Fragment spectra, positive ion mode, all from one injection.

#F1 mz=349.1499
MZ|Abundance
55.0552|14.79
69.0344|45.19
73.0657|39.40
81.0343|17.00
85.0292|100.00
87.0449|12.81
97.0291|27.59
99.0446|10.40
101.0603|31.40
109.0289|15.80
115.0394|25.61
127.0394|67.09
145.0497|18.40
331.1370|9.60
Composition C15H25O9+; not identified further. Energy setting: 27.5.
Peak formulas, by exact mass: 145.0497: C6H9O4+ | 127.0394: C6H7O3+ | 115.0394: C5H7O3+ | 109.0289: C6H5O2+ | 101.0603: C5H9O2+ | 99.0446: C5H7O2+ | 97.0291: C5H5O2+ | 87.0449: C4H7O2+ | 85.0292: C4H5O2+ | 81.0343: C5H5O+ | 73.0657: C4H9O+ | 69.0344: C4H5O+ | 55.0552: C4H7+

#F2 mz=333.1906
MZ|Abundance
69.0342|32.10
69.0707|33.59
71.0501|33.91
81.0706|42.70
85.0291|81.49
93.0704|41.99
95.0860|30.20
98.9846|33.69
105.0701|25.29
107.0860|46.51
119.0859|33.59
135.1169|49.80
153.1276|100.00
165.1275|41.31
C16H29O7+; most likely C16H28O7 as [M+H]+. No structure assigned. Energy setting: 27.5.
Peak formulas, by exact mass: 165.1275: C11H17O+ | 153.1276: C10H17O+ | 135.1169: C10H15+ | 119.0859: C9H11+ | 107.0860: C8H11+ | 105.0701: C8H9+ | 95.0860: C7H11+ | 93.0704: C7H9+ | 85.0291: C4H5O2+ | 81.0706: C6H9+ | 71.0501: C4H7O+ | 69.0707: C5H9+ | 69.0342: C4H5O+

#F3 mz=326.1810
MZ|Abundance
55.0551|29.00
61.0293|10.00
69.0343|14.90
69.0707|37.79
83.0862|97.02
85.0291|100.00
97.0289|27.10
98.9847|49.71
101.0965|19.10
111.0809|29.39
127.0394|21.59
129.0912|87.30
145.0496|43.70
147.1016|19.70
C13H28NO8+; most likely C13H24O8 as [M+NH4]+. No structure assigned. Energy setting: 27.5.
Peak formulas, by exact mass: 147.1016: C7H15O3+ | 145.0496: C6H9O4+ | 129.0912: C7H13O2+ | 127.0394: C6H7O3+ | 111.0809: C7H11O+ | 101.0965: C6H13O+ | 97.0289: C5H5O2+ | 85.0291: C4H5O2+ | 83.0862: C6H11+ | 69.0707: C5H9+ | 69.0343: C4H5O+ | 61.0293: C2H5O2+ | 55.0551: C4H7+

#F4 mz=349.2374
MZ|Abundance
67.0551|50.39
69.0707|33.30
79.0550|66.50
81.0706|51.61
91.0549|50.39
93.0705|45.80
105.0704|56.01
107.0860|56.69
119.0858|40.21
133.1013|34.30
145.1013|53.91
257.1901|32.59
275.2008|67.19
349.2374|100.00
Composition C21H33O4+; not identified further. Energy setting: 27.5.
Candidates for C21H34O5 [M+H-H2O]+, with the chance of each: CCC=CCC1C(=O)C=CC1CCCCCCCC(=O)OCC(O)CO: 38% | other: 62%
Peak formulas, by exact mass: 349.2374: C21H33O4+ (precursor) | 275.2008: C18H27O2+ | 257.1901: C18H25O+ | 145.1013: C11H13+ | 133.1013: C10H13+ | 119.0858: C9H11+ | 107.0860: C8H11+ | 105.0704: C8H9+ | 93.0705: C7H9+ | 91.0549: C7H7+ | 81.0706: C6H9+ | 79.0550: C6H7+ | 69.0707: C5H9+ | 67.0551: C5H7+

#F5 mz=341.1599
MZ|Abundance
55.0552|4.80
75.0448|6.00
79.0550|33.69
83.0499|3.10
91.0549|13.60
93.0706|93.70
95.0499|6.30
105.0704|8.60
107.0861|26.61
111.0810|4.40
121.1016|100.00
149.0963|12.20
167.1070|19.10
Composition C17H25O7+; not identified further. Energy setting: 27.5.
Peak formulas, by exact mass: 167.1070: C10H15O2+ | 149.0963: C10H13O+ | 121.1016: C9H13+ | 111.0810: C7H11O+ | 107.0861: C8H11+ | 105.0704: C8H9+ | 95.0499: C6H7O+ | 93.0706: C7H9+ | 91.0549: C7H7+ | 79.0550: C6H7+ | 75.0448: C3H7O2+ | 55.0552: C4H7+

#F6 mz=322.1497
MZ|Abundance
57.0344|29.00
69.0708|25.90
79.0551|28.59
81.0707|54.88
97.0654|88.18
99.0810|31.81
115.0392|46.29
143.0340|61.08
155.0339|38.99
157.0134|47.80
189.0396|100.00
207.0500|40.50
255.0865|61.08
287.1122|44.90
C13H24NO8+; most likely C13H20O8 as [M+NH4]+. No structure assigned. Energy setting: 27.5.
Peak formulas, by exact mass: 287.1122: C13H19O7+ | 255.0865: C12H15O6+ | 207.0500: C7H11O7+ | 189.0396: C7H9O6+ | 157.0134: C6H5O5+ | 155.0339: C7H7O4+ | 143.0340: C6H7O4+ | 115.0392: C5H7O3+ | 99.0810: C6H11O+ | 97.0654: C6H9O+ | 81.0707: C6H9+ | 79.0551: C6H7+ | 69.0708: C5H9+ | 57.0344: C3H5O+

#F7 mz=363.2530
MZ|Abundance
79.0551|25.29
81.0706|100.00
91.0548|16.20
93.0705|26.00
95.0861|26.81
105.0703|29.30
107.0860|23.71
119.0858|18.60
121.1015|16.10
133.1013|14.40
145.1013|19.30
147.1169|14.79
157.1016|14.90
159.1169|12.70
Composition C22H35O4+; not identified further. Energy setting: 27.5.
Peak formulas, by exact mass: 159.1169: C12H15+ | 157.1016: C12H13+ | 147.1169: C11H15+ | 145.1013: C11H13+ | 133.1013: C10H13+ | 121.1015: C9H13+ | 119.0858: C9H11+ | 107.0860: C8H11+ | 105.0703: C8H9+ | 95.0861: C7H11+ | 93.0705: C7H9+ | 91.0548: C7H7+ | 81.0706: C6H9+ | 79.0551: C6H7+

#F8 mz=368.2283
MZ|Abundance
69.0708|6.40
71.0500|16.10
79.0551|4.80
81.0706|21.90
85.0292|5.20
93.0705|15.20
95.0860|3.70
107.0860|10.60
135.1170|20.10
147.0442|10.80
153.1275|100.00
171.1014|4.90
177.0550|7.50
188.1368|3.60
Composition C16H34NO8+; not identified further. Energy setting: 27.5.
Peak formulas, by exact mass: 177.0550: C10H9O3+ | 171.1014: C9H15O3+ | 153.1275: C10H17O+ | 147.0442: C9H7O2+ | 135.1170: C10H15+ | 107.0860: C8H11+ | 93.0705: C7H9+ | 85.0292: C4H5O2+ | 81.0706: C6H9+ | 79.0551: C6H7+ | 71.0500: C4H7O+ | 69.0708: C5H9+

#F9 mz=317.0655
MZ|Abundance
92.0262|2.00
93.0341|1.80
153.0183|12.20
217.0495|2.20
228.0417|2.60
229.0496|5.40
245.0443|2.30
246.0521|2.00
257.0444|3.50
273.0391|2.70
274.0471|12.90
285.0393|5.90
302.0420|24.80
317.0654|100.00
Composition C16H13O7+; not identified further. Likely class: Flavonoids. Energy setting: 27.5.
Peak formulas, by exact mass: 317.0654: C16H13O7+ (precursor) | 302.0420: C15H10O7+• | 285.0393: C15H9O6+ | 274.0471: C14H10O6+• | 273.0391: C14H9O6+ | 257.0444: C14H9O5+ | 245.0443: C13H9O5+ | 229.0496: C13H9O4+ | 228.0417: C13H8O4+• | 217.0495: C12H9O4+ | 153.0183: C7H5O4+ | 93.0341: C6H5O+

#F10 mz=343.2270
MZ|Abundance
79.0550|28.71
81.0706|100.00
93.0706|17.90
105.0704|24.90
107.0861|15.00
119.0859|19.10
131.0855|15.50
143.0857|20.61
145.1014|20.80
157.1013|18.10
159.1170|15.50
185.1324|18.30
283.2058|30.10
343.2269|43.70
Composition C22H31O3+; not identified further. Energy setting: 27.5.
Peak formulas, by exact mass: 343.2269: C22H31O3+ (precursor) | 283.2058: C20H27O+ | 185.1324: C14H17+ | 159.1170: C12H15+ | 157.1013: C12H13+ | 145.1014: C11H13+ | 143.0857: C11H11+ | 131.0855: C10H11+ | 119.0859: C9H11+ | 107.0861: C8H11+ | 105.0704: C8H9+ | 93.0706: C7H9+ | 81.0706: C6H9+ | 79.0550: C6H7+

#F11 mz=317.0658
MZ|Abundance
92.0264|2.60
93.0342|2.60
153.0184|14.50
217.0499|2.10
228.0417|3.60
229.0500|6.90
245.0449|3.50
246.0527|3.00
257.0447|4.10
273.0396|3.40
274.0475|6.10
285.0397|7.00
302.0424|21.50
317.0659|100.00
Composition C16H13O7+; not identified further. Likely class: Flavonoids. Energy setting: 27.5.
Peak formulas, by exact mass: 317.0659: C16H13O7+ (precursor) | 302.0424: C15H10O7+• | 285.0397: C15H9O6+ | 274.0475: C14H10O6+• | 273.0396: C14H9O6+ | 257.0447: C14H9O5+ | 246.0527: C13H10O5+• | 245.0449: C13H9O5+ | 229.0500: C13H9O4+ | 228.0417: C13H8O4+• | 217.0499: C12H9O4+ | 153.0184: C7H5O4+ | 93.0342: C6H5O+ | 92.0264: C6H4O+•

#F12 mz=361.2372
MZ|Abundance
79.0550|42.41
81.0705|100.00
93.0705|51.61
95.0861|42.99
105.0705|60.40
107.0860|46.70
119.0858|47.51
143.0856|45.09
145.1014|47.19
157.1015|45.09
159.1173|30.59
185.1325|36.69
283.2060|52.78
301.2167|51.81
Composition C22H33O4+; not identified further. Energy setting: 27.5.
Peak formulas, by exact mass: 301.2167: C20H29O2+ | 283.2060: C20H27O+ | 185.1325: C14H17+ | 159.1173: C12H15+ | 157.1015: C12H13+ | 145.1014: C11H13+ | 143.0856: C11H11+ | 119.0858: C9H11+ | 107.0860: C8H11+ | 105.0705: C8H9+ | 95.0861: C7H11+ | 93.0705: C7H9+ | 81.0705: C6H9+ | 79.0550: C6H7+

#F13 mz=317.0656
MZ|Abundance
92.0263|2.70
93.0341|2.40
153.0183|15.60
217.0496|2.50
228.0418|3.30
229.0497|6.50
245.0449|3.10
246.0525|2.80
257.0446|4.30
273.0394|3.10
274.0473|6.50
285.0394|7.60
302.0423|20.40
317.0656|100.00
Composition C16H13O7+; not identified further. Energy setting: 27.5.
Peak formulas, by exact mass: 317.0656: C16H13O7+ (precursor) | 302.0423: C15H10O7+• | 285.0394: C15H9O6+ | 274.0473: C14H10O6+• | 273.0394: C14H9O6+ | 257.0446: C14H9O5+ | 246.0525: C13H10O5+• | 245.0449: C13H9O5+ | 229.0497: C13H9O4+ | 228.0418: C13H8O4+• | 217.0496: C12H9O4+ | 153.0183: C7H5O4+ | 93.0341: C6H5O+ | 92.0263: C6H4O+•

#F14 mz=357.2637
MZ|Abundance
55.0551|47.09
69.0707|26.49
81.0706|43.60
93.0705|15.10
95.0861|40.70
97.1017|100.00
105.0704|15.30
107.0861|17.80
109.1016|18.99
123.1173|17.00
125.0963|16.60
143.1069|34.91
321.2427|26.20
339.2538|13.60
Composition C20H37O5+; not identified further. Energy setting: 27.5.
Peak formulas, by exact mass: 339.2538: C20H35O4+ | 321.2427: C20H33O3+ | 143.1069: C8H15O2+ | 125.0963: C8H13O+ | 123.1173: C9H15+ | 109.1016: C8H13+ | 107.0861: C8H11+ | 105.0704: C8H9+ | 97.1017: C7H13+ | 95.0861: C7H11+ | 93.0705: C7H9+ | 81.0706: C6H9+ | 69.0707: C5H9+ | 55.0551: C4H7+

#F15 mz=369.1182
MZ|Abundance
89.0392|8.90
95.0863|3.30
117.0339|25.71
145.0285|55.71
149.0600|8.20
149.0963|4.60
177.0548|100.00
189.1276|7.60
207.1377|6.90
Putatively 4-Feruloylquinic acid (C17H20O9, [M+H]+): COc1cc(C=CC(=O)OC2C(O)CC(O)(C(=O)O)CC2O)ccc1O The spectrum does not separate it from 3-O-Feruloylquinic acid (COc1cc(C=CC(=O)OC2CC(O)(C(=O)O)CC(O)C2O)ccc1O). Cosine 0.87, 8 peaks. Energy setting: 27.5.
Peak formulas, by exact mass: 177.0548: C10H9O3+ | 149.0600: C9H9O2+ | 145.0285: C9H5O2+ | 117.0339: C8H5O+ | 89.0392: C7H5+

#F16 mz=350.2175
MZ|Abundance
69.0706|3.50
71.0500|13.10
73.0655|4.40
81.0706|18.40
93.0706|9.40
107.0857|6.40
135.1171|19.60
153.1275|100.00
C16H32NO7+; most likely C16H28O7 as [M+NH4]+. No structure assigned. Energy setting: 27.5.
Peak formulas, by exact mass: 153.1275: C10H17O+ | 135.1171: C10H15+ | 107.0857: C8H11+ | 93.0706: C7H9+ | 81.0706: C6H9+ | 73.0655: C4H9O+ | 71.0500: C4H7O+

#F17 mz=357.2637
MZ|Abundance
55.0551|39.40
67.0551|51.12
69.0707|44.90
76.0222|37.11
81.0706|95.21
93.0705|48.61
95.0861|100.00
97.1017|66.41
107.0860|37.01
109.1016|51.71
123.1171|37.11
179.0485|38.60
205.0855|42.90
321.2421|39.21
Composition C20H37O5+; not identified further. Energy setting: 27.5.
Peak formulas, by exact mass: 321.2421: C20H33O3+ | 123.1171: C9H15+ | 109.1016: C8H13+ | 107.0860: C8H11+ | 97.1017: C7H13+ | 95.0861: C7H11+ | 93.0705: C7H9+ | 81.0706: C6H9+ | 69.0707: C5H9+ | 67.0551: C5H7+ | 55.0551: C4H7+

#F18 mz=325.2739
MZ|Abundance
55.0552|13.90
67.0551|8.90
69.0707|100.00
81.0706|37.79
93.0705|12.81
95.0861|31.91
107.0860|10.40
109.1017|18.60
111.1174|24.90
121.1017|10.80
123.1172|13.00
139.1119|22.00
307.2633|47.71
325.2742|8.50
Composition C20H37O3+; not identified further. Energy setting: 27.5.
Peak formulas, by exact mass: 325.2742: C20H37O3+ (precursor) | 307.2633: C20H35O2+ | 139.1119: C9H15O+ | 123.1172: C9H15+ | 121.1017: C9H13+ | 111.1174: C8H15+ | 109.1017: C8H13+ | 107.0860: C8H11+ | 95.0861: C7H11+ | 93.0705: C7H9+ | 81.0706: C6H9+ | 69.0707: C5H9+ | 67.0551: C5H7+ | 55.0552: C4H7+

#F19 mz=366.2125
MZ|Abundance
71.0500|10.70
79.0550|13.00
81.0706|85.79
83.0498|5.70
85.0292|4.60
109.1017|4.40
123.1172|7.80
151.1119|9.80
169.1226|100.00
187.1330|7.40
C16H32NO8+; most likely C16H28O8 as [M+NH4]+. No structure assigned. Energy setting: 27.5.
Peak formulas, by exact mass: 187.1330: C10H19O3+ | 169.1226: C10H17O2+ | 151.1119: C10H15O+ | 123.1172: C9H15+ | 109.1017: C8H13+ | 85.0292: C4H5O2+ | 83.0498: C5H7O+ | 81.0706: C6H9+ | 79.0550: C6H7+ | 71.0500: C4H7O+

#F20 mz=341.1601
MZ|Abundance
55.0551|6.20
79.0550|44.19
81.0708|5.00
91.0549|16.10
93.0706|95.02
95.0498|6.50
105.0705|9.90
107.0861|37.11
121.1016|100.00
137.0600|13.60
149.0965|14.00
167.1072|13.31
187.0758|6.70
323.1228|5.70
Composition C17H25O7+; not identified further. Energy setting: 27.5.
Peak formulas, by exact mass: 187.0758: C12H11O2+ | 167.1072: C10H15O2+ | 149.0965: C10H13O+ | 137.0600: C8H9O2+ | 121.1016: C9H13+ | 107.0861: C8H11+ | 105.0705: C8H9+ | 95.0498: C6H7O+ | 93.0706: C7H9+ | 91.0549: C7H7+ | 81.0708: C6H9+ | 79.0550: C6H7+ | 55.0551: C4H7+

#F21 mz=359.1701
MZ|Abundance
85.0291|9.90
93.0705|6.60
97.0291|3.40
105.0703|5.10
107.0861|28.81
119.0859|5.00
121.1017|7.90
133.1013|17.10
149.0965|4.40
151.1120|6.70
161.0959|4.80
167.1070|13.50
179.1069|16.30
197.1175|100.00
C17H27O8+; most likely C17H26O8 as [M+H]+. No structure assigned. Energy setting: 27.5.
Peak formulas, by exact mass: 197.1175: C11H17O3+ | 179.1069: C11H15O2+ | 167.1070: C10H15O2+ | 161.0959: C11H13O+ | 151.1120: C10H15O+ | 149.0965: C10H13O+ | 133.1013: C10H13+ | 121.1017: C9H13+ | 119.0859: C9H11+ | 107.0861: C8H11+ | 105.0703: C8H9+ | 93.0705: C7H9+ | 85.0291: C4H5O2+

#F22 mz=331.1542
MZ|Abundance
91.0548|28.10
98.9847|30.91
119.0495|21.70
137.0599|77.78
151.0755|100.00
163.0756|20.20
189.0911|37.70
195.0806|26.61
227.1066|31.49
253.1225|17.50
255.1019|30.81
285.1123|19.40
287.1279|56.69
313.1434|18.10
Composition C19H23O5+; not identified further. Energy setting: 27.5.
Peak formulas, by exact mass: 313.1434: C19H21O4+ | 287.1279: C17H19O4+ | 285.1123: C17H17O4+ | 255.1019: C16H15O3+ | 253.1225: C17H17O2+ | 227.1066: C15H15O2+ | 195.0806: C14H11O+ | 189.0911: C12H13O2+ | 163.0756: C10H11O2+ | 151.0755: C9H11O2+ | 137.0599: C8H9O2+ | 119.0495: C8H7O+ | 91.0548: C7H7+

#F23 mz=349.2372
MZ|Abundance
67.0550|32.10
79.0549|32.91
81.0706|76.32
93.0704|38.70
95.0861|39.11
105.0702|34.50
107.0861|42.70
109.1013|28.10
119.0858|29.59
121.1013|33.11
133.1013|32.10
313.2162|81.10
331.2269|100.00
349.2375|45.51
Composition C21H33O4+; not identified further. Energy setting: 27.5.
Candidates for C21H34O5 [M+H-H2O]+, with the chance of each: Arbaprostil, CCCCCC(C)(O)C=CC1C(O)CC(=O)C1CC=CCCCC(=O)O: 17% | CCCCC(C)(O)CC=CC1C(O)CC(=O)C1CCCCC=CC(=O)O: 5% | CCCCCCC(O)C=CC1C(O)CC(=O)C1CCCCC=CC(=O)O: 3% | other: 75%
Peak formulas, by exact mass: 349.2375: C21H33O4+ (precursor) | 331.2269: C21H31O3+ | 313.2162: C21H29O2+ | 133.1013: C10H13+ | 121.1013: C9H13+ | 119.0858: C9H11+ | 109.1013: C8H13+ | 107.0861: C8H11+ | 105.0702: C8H9+ | 95.0861: C7H11+ | 93.0704: C7H9+ | 81.0706: C6H9+ | 79.0549: C6H7+ | 67.0550: C5H7+

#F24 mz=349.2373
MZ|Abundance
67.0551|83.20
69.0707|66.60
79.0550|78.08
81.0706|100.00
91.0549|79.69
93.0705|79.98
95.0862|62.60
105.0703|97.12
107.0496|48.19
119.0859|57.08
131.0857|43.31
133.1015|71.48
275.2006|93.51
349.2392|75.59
Composition C21H33O4+; not identified further. Energy setting: 27.5.
Candidates for C21H34O5 [M+H-H2O]+, with the chance of each: CCC=CCC1C(=O)C=CC1CCCCCCCC(=O)OCC(O)CO: 38% | other: 62%
Peak formulas, by exact mass: 349.2392: C21H33O4+ (precursor) | 275.2006: C18H27O2+ | 133.1015: C10H13+ | 131.0857: C10H11+ | 119.0859: C9H11+ | 107.0496: C7H7O+ | 105.0703: C8H9+ | 95.0862: C7H11+ | 93.0705: C7H9+ | 91.0549: C7H7+ | 81.0706: C6H9+ | 79.0550: C6H7+ | 69.0707: C5H9+ | 67.0551: C5H7+

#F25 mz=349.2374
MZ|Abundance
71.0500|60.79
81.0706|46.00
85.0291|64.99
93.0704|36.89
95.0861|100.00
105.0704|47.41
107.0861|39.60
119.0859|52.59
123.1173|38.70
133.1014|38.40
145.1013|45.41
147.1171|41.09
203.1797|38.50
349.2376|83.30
Composition C21H33O4+; not identified further. Energy setting: 27.5.
Peak formulas, by exact mass: 349.2376: C21H33O4+ (precursor) | 203.1797: C15H23+ | 147.1171: C11H15+ | 145.1013: C11H13+ | 133.1014: C10H13+ | 123.1173: C9H15+ | 119.0859: C9H11+ | 107.0861: C8H11+ | 105.0704: C8H9+ | 95.0861: C7H11+ | 93.0704: C7H9+ | 85.0291: C4H5O2+ | 81.0706: C6H9+ | 71.0500: C4H7O+

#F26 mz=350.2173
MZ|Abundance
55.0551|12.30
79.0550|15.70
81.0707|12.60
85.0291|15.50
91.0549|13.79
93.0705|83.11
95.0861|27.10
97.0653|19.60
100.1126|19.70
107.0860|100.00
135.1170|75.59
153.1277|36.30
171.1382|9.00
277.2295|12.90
Composition C16H32NO7+; not identified further. Energy setting: 27.5.
Peak formulas, by exact mass: 171.1382: C10H19O2+ | 153.1277: C10H17O+ | 135.1170: C10H15+ | 107.0860: C8H11+ | 97.0653: C6H9O+ | 95.0861: C7H11+ | 93.0705: C7H9+ | 91.0549: C7H7+ | 85.0291: C4H5O2+ | 81.0707: C6H9+ | 79.0550: C6H7+ | 55.0551: C4H7+

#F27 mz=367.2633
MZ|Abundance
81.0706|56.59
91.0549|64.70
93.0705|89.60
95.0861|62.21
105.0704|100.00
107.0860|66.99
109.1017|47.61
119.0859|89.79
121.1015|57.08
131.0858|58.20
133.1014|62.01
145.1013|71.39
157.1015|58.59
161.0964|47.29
Composition C25H35O2+; not identified further. Energy setting: 27.5.
Candidates, with the chance of each: CC(C=O)=CC=CC=C(C)C=CC=C(C)C=CC1C(C)=CC(O)CC1(C)C as [M+H]+: 19% | CC(C=O)=CC=CC=C(C)C=CC=C(C)C=CC1(O)C(C)(C)CCCC1(C)O as [M+H-H2O]+: 8% | other: 73%
Peak formulas, by exact mass: 161.0964: C11H13O+ | 157.1015: C12H13+ | 145.1013: C11H13+ | 133.1014: C10H13+ | 131.0858: C10H11+ | 121.1015: C9H13+ | 119.0859: C9H11+ | 109.1017: C8H13+ | 107.0860: C8H11+ | 105.0704: C8H9+ | 95.0861: C7H11+ | 93.0705: C7H9+ | 91.0549: C7H7+ | 81.0706: C6H9+

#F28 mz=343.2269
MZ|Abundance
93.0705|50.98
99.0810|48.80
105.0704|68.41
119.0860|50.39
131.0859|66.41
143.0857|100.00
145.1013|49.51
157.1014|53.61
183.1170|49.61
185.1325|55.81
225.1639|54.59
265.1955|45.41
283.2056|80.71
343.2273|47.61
Composition C22H31O3+; not identified further. Energy setting: 27.5.
Peak formulas, by exact mass: 343.2273: C22H31O3+ (precursor) | 283.2056: C20H27O+ | 265.1955: C20H25+ | 225.1639: C17H21+ | 185.1325: C14H17+ | 183.1170: C14H15+ | 157.1014: C12H13+ | 145.1013: C11H13+ | 143.0857: C11H11+ | 131.0859: C10H11+ | 119.0860: C9H11+ | 105.0704: C8H9+ | 99.0810: C6H11O+ | 93.0705: C7H9+

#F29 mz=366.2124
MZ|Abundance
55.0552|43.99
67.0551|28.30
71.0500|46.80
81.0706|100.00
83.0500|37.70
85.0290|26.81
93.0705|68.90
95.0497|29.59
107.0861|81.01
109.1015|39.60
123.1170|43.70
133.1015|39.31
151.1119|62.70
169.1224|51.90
C16H32NO8+; most likely C16H28O8 as [M+NH4]+. No structure assigned. Energy setting: 27.5.
Peak formulas, by exact mass: 169.1224: C10H17O2+ | 151.1119: C10H15O+ | 133.1015: C10H13+ | 123.1170: C9H15+ | 109.1015: C8H13+ | 107.0861: C8H11+ | 95.0497: C6H7O+ | 93.0705: C7H9+ | 85.0290: C4H5O2+ | 83.0500: C5H7O+ | 81.0706: C6H9+ | 71.0500: C4H7O+ | 67.0551: C5H7+ | 55.0552: C4H7+

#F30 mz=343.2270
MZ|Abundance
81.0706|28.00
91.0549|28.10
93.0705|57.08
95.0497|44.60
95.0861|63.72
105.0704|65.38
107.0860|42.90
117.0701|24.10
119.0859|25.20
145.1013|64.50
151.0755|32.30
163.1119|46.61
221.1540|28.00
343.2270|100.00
Composition C22H31O3+; not identified further. Energy setting: 27.5.
Peak formulas, by exact mass: 343.2270: C22H31O3+ (precursor) | 221.1540: C14H21O2+ | 163.1119: C11H15O+ | 151.0755: C9H11O2+ | 145.1013: C11H13+ | 119.0859: C9H11+ | 117.0701: C9H9+ | 107.0860: C8H11+ | 105.0704: C8H9+ | 95.0861: C7H11+ | 95.0497: C6H7O+ | 93.0705: C7H9+ | 91.0549: C7H7+ | 81.0706: C6H9+

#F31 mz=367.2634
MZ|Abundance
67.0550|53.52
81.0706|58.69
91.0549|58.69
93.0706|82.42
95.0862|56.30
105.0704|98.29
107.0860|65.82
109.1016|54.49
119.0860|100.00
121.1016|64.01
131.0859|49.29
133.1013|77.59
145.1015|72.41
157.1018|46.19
Composition C25H35O2+; not identified further. Likely class: Prenol lipids. Energy setting: 27.5.
Candidates, with the chance of each: CC(C=O)=CC=CC=C(C)C=CC=C(C)C=CC1C(C)=CC(O)CC1(C)C as [M+H]+: 19% | CC(C=O)=CC=CC=C(C)C=CC=C(C)C=CC1(O)C(C)(C)CCCC1(C)O as [M+H-H2O]+: 8% | other: 73%
Peak formulas, by exact mass: 157.1018: C12H13+ | 145.1015: C11H13+ | 133.1013: C10H13+ | 131.0859: C10H11+ | 121.1016: C9H13+ | 119.0860: C9H11+ | 109.1016: C8H13+ | 107.0860: C8H11+ | 105.0704: C8H9+ | 95.0862: C7H11+ | 93.0706: C7H9+ | 91.0549: C7H7+ | 81.0706: C6H9+ | 67.0550: C5H7+

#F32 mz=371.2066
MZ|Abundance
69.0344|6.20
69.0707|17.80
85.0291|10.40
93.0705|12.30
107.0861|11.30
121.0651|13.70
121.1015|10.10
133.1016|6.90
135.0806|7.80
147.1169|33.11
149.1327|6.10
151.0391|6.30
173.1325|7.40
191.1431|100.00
Composition C19H31O7+; not identified further. Energy setting: 27.5.
Peak formulas, by exact mass: 191.1431: C13H19O+ | 173.1325: C13H17+ | 151.0391: C8H7O3+ | 149.1327: C11H17+ | 147.1169: C11H15+ | 135.0806: C9H11O+ | 133.1016: C10H13+ | 121.1015: C9H13+ | 121.0651: C8H9O+ | 107.0861: C8H11+ | 93.0705: C7H9+ | 85.0291: C4H5O2+ | 69.0707: C5H9+ | 69.0344: C4H5O+

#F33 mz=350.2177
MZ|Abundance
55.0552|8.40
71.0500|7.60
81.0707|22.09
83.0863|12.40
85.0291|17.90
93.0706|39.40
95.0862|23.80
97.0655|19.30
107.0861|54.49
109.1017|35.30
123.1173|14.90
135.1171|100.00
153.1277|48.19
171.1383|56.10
C16H32NO7+; most likely C16H28O7 as [M+NH4]+. No structure assigned. Energy setting: 27.5.
Peak formulas, by exact mass: 171.1383: C10H19O2+ | 153.1277: C10H17O+ | 135.1171: C10H15+ | 123.1173: C9H15+ | 109.1017: C8H13+ | 107.0861: C8H11+ | 97.0655: C6H9O+ | 95.0862: C7H11+ | 93.0706: C7H9+ | 85.0291: C4H5O2+ | 83.0863: C6H11+ | 81.0707: C6H9+ | 71.0500: C4H7O+ | 55.0552: C4H7+

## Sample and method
Study organism: Biancaea decapetala
MS platform: Q Exactive
Dataset: Reference metabolome of Biancaea decapetala, several tissues, redundant spectra removed
